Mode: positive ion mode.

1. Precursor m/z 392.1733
56.0501:29
61.0113:98 C2H5S+
70.0655:30
82.0656:67 C5H8N+
86.0238:137 C3H4NO2+
86.0969:42 C5H12N+
132.0291:999 C4H6NO4+
133.0321:151
158.0456:92 C6H8NO4+
160.0433:102 C6H10NO2S+
166.0536:31
176.0747:26
206.0482:443 C7H12NO4S+
298.1649:83 C15H24NO5+ loss of C2H6O2S
300.1617:29
310.1653:88 C16H24NO5+ loss of CH6O2S
346.1693:134 C16H28NO5S+ loss of CH2O2
392.1739:98 C17H30NO7S+ precursor
Annotation: Best ion formula, uncertain: C17H30NO7S+. It comes off at 3.1 min.

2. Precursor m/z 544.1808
70.0655:999 C4H8N+
84.0809:26
86.0967:20
109.0285:72 C6H5O2+
110.0602:39
112.0755:23
127.0391:54 C6H7O3+
128.0706:127 C6H10NO2+
130.0863:174 C6H12NO2+
187.0607:20
238.1076:20
256.1182:63 C12H18NO5+
271.0600:761 C15H11O5+
272.0626:45
274.1285:128 C12H20NO6+
544.1806:175 C27H30NO11+ precursor
Annotation: The ion is C27H30NO11+. It comes off at 3.1 min.

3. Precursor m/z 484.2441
72.0810:264
145.0283:265
163.0388:275 C9H7O3+
177.0545:999 C10H9O3+
178.0584:50
219.1126:59
220.0968:808 C12H14NO3+
221.1000:44
234.1123:176
237.1232:67
248.1281:48 C14H18NO3+
251.1388:36
290.1860:54
291.1693:129 C16H23N2O3+
305.1858:67
308.1963:462 C16H26N3O3+
322.2122:246 C17H28N3O3+
484.2436:344 C26H34N3O6+ precursor
Annotation: Level 3: C26H33N3O6 | [M+H]+ | Caffeoyl,feruloyl-spermidine or isomer | C(CCCNC(=O)C=Cc1ccc(O)c(OC)c1)NCCCNC(=O)C=Cc1ccc(O)c(O)c1. Class: Cinnamic acids and derivatives. It comes off at 2.9 min.

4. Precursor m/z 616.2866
70.0654:248 C4H8N+
72.0810:196 C4H10N+
84.0809:179 C5H10N+
147.0440:999 C9H7O2+
150.0912:629 C9H12NO+
163.0389:417 C9H7O3+
180.1018:708 C10H14NO2+
198.1120:237 C10H16NO3+
204.1019:662 C12H14NO2+
216.1229:281 C10H18NO4+
220.0967:946 C12H14NO3+
234.1333:140 C10H20NO5+
275.1743:140 C16H23N2O2+
289.1543:188 C16H21N2O3+
291.1687:170
454.2325:146 C25H32N3O5+
532.2449:237 C30H34N3O6+ loss of CH8O4
562.2530:241 C31H36N3O7+ loss of 3 H2O
Annotation: C31H42N3O10+; most likely C31H41N3O10 as [M+H]+. No structure assigned. It comes off at 2.8 min.
Chance of each structure for C31H41N3O10 [M+H]+: O=C(C=Cc1ccc(O)cc1)NCCCN(CCCCNCC(=O)C(O)C(O)C(O)CO)C(=O)C=Cc1ccc(O)c(O)c1 (in silico), p=0.12; other, p=0.88

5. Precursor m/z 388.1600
69.0337:133 C4H5O+
81.0337:124 C5H5O+
85.0286:999 C4H5O2+
86.0966:147
87.0077:403 C3H3O3+
97.0284:344 C5H5O2+
99.0440:120 C5H7O2+
105.0183:844 C3H5O4+
109.0283:388 C6H5O2+
127.0390:937 C6H7O3+
145.0499:454 C6H9O4+
159.0293:129 C6H7O5+
192.0389:282
228.1497:353
231.0501:134 C9H11O7+
246.1601:131
370.2612:120
388.1577:119 C17H26NO9+ precursor
Annotation: C17H26NO9+; most likely C17H22O9 as [M+NH4]+. No structure assigned. Likely class: Organooxygen compounds. It comes off at 3.2 min.
Chance of each structure for C17H22O9 [M+NH4]+: O=C(O)CC(=O)OCC1OC(OCCc2ccccc2)C(O)C(O)C1O (in silico), p=0.15; other, p=0.85

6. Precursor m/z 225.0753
84.0810:90
86.0963:92
91.0541:236 C7H7+
93.0700:111 C7H9+
95.0489:95
95.0855:79
98.9751:73
119.0491:420 C8H7O+
119.0850:80
123.0802:103
147.0441:430 C9H7O2+ loss of C2H6O3
149.0961:71
161.0961:76
175.0388:999 C10H7O3+ loss of CH6O2
192.0412:235 C10H8O4+•
207.0651:926 C11H11O4+ loss of H2O
207.0996:78
208.0678:71
Annotation: C11H12O5, [M+H]+: Sinapic acid or an isomer (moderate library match). c1(C=CC(=O)O)cc(OC)c(O)c(OC)c1. It comes off at 2.7 min.

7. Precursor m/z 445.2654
55.0548:32
70.0654:124 C4H8N+
72.0810:999 C4H10N+
84.0446:42 C4H6NO+
84.0809:98 C5H10N+
86.0965:548 C5H12N+
121.0285:52 C7H5O2+
129.1022:38
130.0857:25
132.1023:33
171.1495:295 C9H19N2O+
183.1137:26
187.1075:94 C8H15N2O3+
199.1440:175 C10H19N2O2+
201.1234:110 C9H17N2O3+
217.1545:96 C10H21N2O3+
229.1183:150 C10H17N2O4+
247.1286:54 C10H19N2O5+
Annotation: C20H37N4O7+; most likely C20H36N4O7 as [M+H]+. No structure assigned. It comes off at 2.7 min.
Chance of each structure for C20H36N4O7 [M+H]+: CCC(C)C(NC(=O)C(CC(=O)O)NC(=O)C(NC(=O)C(N)C(C)C)C(C)C)C(=O)O (in silico), p=0.09; CCC(C)C(NC(=O)C(NC(=O)C(N)C(C)C)C(C)C)C(=O)NC(CC(=O)O)C(=O)O, p=0.06; CC(C)CC(NC(=O)C(CC(=O)O)NC(=O)C(NC(=O)C(N)C(C)C)C(C)C)C(=O)O (in silico), p=0.05; other, p=0.80

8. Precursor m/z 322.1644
55.0547:67 C4H7+
67.0545:47 C5H7+
69.0702:24 C5H9+
79.0543:44 C6H7+
81.0700:39 C6H9+
83.0492:32 C5H7O+
83.0856:80 C6H11+
93.0698:50 C7H9+
95.0853:30 C7H11+
97.0647:39 C6H9O+
97.1011:172 C7H13+
107.0854:70 C8H11+
124.0392:84 C6H6NO2+
125.0960:107 C8H13O+
135.1166:68 C10H15+
153.1272:37 C10H17O+
304.1535:289 C17H22NO4+ loss of H2O
322.1644:999 C17H24NO5+ precursor
Annotation: The ion is C17H24NO5+. It comes off at 2.7 min.

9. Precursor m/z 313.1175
70.0655:30
72.0812:30
84.0810:32
86.0965:26
97.0287:49 C5H5O2+
126.0549:999 C6H8NO2+
128.0711:66 C6H10NO2+
130.0654:82 C9H8N+
136.0398:52 C7H6NO2+
138.0548:129 C7H8NO2+
144.0811:86 C10H10N+
146.0599:300 C9H8NO+
151.0390:99 C8H7O3+
170.0607:53 C11H8NO+
184.0603:349 C8H10NO4+
188.0704:404 C11H10NO2+
266.1745:25
313.1186:740 C17H17N2O4+ precursor
Annotation: C17H17N2O4+; most likely C17H16N2O4 as [M+H]+. No structure assigned. It comes off at 2.7 min.
Chance of each structure for C17H16N2O4 [M+H]+: Calipyridone C, Cc1cc(O)cc(=O)n1C(Cc1c[nH]c2ccccc12)C(=O)O, p=0.50; 2-(2,6-dihydroxyanilino)-3-(1H-indol-3-yl)propanoic acid, O=C(O)C(Cc1c[nH]c2ccccc12)Nc1c(O)cccc1O, p=0.03; other, p=0.47

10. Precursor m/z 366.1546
55.0547:120 C4H7+
67.0545:65 C5H7+
79.0544:50 C6H7+
83.0856:111 C6H11+
91.0542:69 C7H7+
97.1011:304 C7H13+
107.0855:93 C8H11+
119.0491:239 C8H7O+
120.0573:168 C8H8O+•
124.0392:205 C6H6NO2+
125.0960:214 C8H13O+
146.0362:39
189.1120:41 C9H17O4+
265.0855:359 C17H13O3+
266.0892:109
348.1442:715 C18H22NO6+ loss of H2O
349.1479:61
366.1545:999 C18H24NO7+ precursor
Annotation: Best ion formula, uncertain: C18H24NO7+. It comes off at 2.6 min.
Chance of each structure for C18H23NO7 [M+H]+: O=C(O)CCCCCCCC(=O)Oc1cccc(C(=O)NCC(=O)O)c1 (in silico), p=0.13; other, p=0.87

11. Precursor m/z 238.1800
55.0546:29 C4H7+
81.0699:87 C6H9+
84.0808:41 C5H10N+
93.0698:43 C7H9+
95.0855:42 C7H11+
96.0808:177 C6H10N+
107.0857:74 C8H11+
109.0644:38 C7H9O+
110.0603:31 C6H8NO+
120.0805:36 C8H10N+
131.0856:37
137.0959:45 C9H13O+
145.1011:42 C11H13+ loss of C3H11NO2
164.1063:37 C10H14NO+ loss of C4H10O
192.1379:36 C12H18NO+ loss of C2H6O
220.1328:94
220.1698:104 C14H22NO+ loss of H2O
238.1799:999 C14H24NO2+ precursor
Annotation: The ion is C14H24NO2+. It comes off at 3.1 min.

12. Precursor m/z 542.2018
84.0809:214 C5H10N+
144.1018:56 C7H14NO2+
255.0649:999 C15H11O4+
256.0682:58
288.1438:53 C13H22NO6+
542.2016:130 C28H32NO10+ precursor
Annotation: The ion is C28H32NO10+. Likely class: Isoflavonoids. It comes off at 2.9 min.

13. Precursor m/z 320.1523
61.0111:99 C2H5S+
82.0651:37
86.0237:196 C3H4NO2+
86.0963:46 C5H12N+
104.0341:47 C3H6NO3+
130.0681:26
132.0291:999 C4H6NO4+
133.0318:110
158.0448:83 C6H8NO4+
160.0426:119 C6H10NO2S+
176.0738:30
180.1378:41 C11H18NO+
189.0738:28
206.0480:341 C7H12NO4S+
226.1434:42 C12H20NO3+ loss of C2H6O2S
274.1470:98 C13H24NO3S+ loss of CH2O2
Annotation: C14H26NO5S+; most likely C14H25NO5S as [M+H]+. No structure assigned. Likely class: Carboxylic acids and derivatives. It comes off at 2.8 min.
Chance of each structure for C14H25NO5S [M+H]+: CCCCCC(=O)CC(NC(CCSC)C(=O)O)C(=O)O (in silico), p=0.17; other, p=0.83

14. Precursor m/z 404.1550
70.0654:130 C4H8N+
72.0810:55 C4H10N+
84.0808:105 C5H10N+
86.0964:155 C5H12N+
91.0542:880 C7H7+
126.0546:124 C6H8NO2+
137.0597:155 C8H9O2+
141.0179:143 C6H5O4+
164.0706:92 C9H10NO2+
192.0651:268 C10H10NO3+
193.0858:999 C11H13O3+
211.0960:221 C11H15O4+
220.0605:153 C11H10NO4+
232.0966:173
238.0712:665 C11H12NO5+
239.0736:137
256.0806:138 C11H14NO6+
278.1014:61 C14H16NO5+
Annotation: Best ion formula, uncertain: C17H26NO10+. It comes off at 2.7 min.

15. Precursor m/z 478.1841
76.0218:666 C2H6NS+
84.0445:202 C4H6NO+
99.0805:211 C6H11O+
130.0496:194 C5H8NO3+
135.0805:221 C9H11O+
153.0910:307 C9H13O2+
162.0220:596 C5H8NO3S+
179.0485:508
203.0735:250 C9H15O3S+
228.0477:409 C13H10NOS+
228.1055:420 C11H18NO2S+
229.0321:246 C13H9O2S+
233.0590:177
246.1159:258 C11H20NO3S+
313.1212:300 C14H21N2O4S+
331.0752:803 C16H15N2O4S+
331.1329:999 C14H23N2O5S+
403.1541:179 C17H27N2O7S+ loss of C2H5NO2
Annotation: C19H32N3O9S+; most likely C19H31N3O9S as [M+H]+. No structure assigned. Likely class: Carboxylic acids and derivatives. It comes off at 3.2 min.
Chance of each structure for C19H31N3O9S [M+H]+: CCCCCC(=O)CC(SCC(NC(=O)CCC(N)C(=O)O)C(=O)NCC(=O)O)C(=O)O (in silico), p=0.06; CCCCCC(=O)C(CC(=O)O)SCC(NC(=O)CCC(N)C(=O)O)C(=O)NCC(=O)O (in silico), p=0.04; other, p=0.90

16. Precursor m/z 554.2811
70.0654:183
84.0445:72
85.0285:578 C4H5O2+
86.0965:196
97.0283:209 C5H5O2+
125.0595:72 C7H9O2+
127.0390:222 C6H7O3+
135.1169:900 C10H15+
136.0757:70
139.0756:89 C8H11O2+
145.0494:218 C6H9O4+
147.0441:181 C9H7O2+
149.1324:86 C11H17+
165.0546:68 C9H9O3+
177.1274:188 C12H17O+
195.1379:999 C12H19O2+
307.0576:261
346.0311:150
Annotation: C24H44NO13+; most likely C24H40O13 as [M+NH4]+. No structure assigned. It comes off at 3.1 min.

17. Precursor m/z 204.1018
147.0440:935 C9H7O2+ loss of C3H7N
148.0477:35
172.0395:19
204.1020:999 C12H14NO2+ precursor
Annotation: The ion is C12H14NO2+. It comes off at 3.0 min.

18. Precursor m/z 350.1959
91.0541:26
105.0698:26
117.0698:20
119.0726:35
120.0808:99 C8H10N+
130.0650:31
132.0807:25
156.0802:26
166.0864:20
268.1696:60 C18H22NO+ loss of CH6O4
286.1796:469 C18H24NO2+ loss of CH2O2 + H2O
287.1831:42
304.1900:999 C18H26NO3+ loss of CH2O2
305.1931:78
350.1962:251 C19H28NO5+ precursor
Annotation: C19H28NO5+; most likely C19H27NO5 as [M+H]+. No structure assigned. Likely class: Carboxylic acids and derivatives. It comes off at 3.4 min.

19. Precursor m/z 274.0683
67.0548:22
70.0653:123 C4H8N+
84.0808:999 C5H10N+
114.1277:27
203.1165:21
210.1491:26
215.0704:72
228.1015:58
230.0789:87 C11H13NNaO3+ loss of CO2
256.1908:233
257.0832:23
274.0684:100 C12H13NNaO5+ precursor
Annotation: The ion is C12H13NNaO5+. This ion alone may not settle the call. It comes off at 2.6 min.

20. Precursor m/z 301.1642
67.0546:293 C5H7+
79.0544:302 C6H7+
81.0701:286 C6H9+
93.0699:372 C7H9+
107.0491:338 C7H7O+
111.0440:265 C6H7O2+
119.0856:221 C9H11+
121.1012:999 C9H13+
135.1168:569 C10H15+
139.1117:407 C9H15O+
145.1012:561 C11H13+
163.1117:898 C11H15O+
173.0960:346 C12H13O+
181.1223:312 C11H17O2+
191.1066:282 C12H15O2+
227.1277:364 C12H19O4+ loss of C3H6O2
245.1384:564 C12H21O5+ loss of C3H4O
301.1637:498 C15H25O6+ precursor
Annotation: The ion is C15H25O6+. It comes off at 3.2 min.

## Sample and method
Source given for the study: C57BL/6N
Acquired on: Q Exactive
Material: control food
Time: pre sleep deprivation
Extract: methanol-water (1:1)
Latitude and longitude as deposited: 42.06 N, 87.67 W
Method: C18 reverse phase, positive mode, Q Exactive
Study: ONR Primary - Stool
